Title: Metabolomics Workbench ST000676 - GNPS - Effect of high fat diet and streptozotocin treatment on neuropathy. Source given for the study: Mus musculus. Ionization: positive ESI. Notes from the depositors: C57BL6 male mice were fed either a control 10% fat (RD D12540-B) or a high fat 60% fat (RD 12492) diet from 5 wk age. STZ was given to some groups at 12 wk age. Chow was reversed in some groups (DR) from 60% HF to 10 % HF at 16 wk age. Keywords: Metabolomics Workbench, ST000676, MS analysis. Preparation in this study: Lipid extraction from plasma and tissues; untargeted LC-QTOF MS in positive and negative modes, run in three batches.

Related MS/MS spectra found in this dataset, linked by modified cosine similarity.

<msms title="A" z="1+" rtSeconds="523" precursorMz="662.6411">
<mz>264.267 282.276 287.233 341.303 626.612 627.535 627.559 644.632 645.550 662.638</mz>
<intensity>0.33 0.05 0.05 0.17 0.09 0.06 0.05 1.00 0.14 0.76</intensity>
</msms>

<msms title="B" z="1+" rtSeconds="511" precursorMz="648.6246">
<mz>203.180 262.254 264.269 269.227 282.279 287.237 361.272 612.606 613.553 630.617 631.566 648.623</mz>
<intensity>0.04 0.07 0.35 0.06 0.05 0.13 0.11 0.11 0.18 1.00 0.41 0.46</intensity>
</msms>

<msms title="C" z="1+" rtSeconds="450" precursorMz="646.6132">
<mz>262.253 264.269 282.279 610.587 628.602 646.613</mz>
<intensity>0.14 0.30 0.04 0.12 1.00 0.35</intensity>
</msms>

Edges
A vs C: delta m/z 16.028, +CH4
B vs C: delta m/z 2.011, +H2

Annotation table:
C: Ion C42H80NO3+, likely [M+H]+ of C42H79NO3; structure open. Likely class: Sphingolipids.
A: Cer 18:1;O2/25:1, C43H83NO3, [M+H]+; ceramide by its class-specific fragments.
B: Main product ions: 630.617 C42H80NO2+, 612.606 C42H78NO+, 287.237 C20H31O+, 269.227 C20H29+, 264.269 C18H34N+, 262.254 C18H32N+. Head-group and chain ions give ceramide: Cer 18:1;O2/24:1, C42H81NO3, [M+H]+.
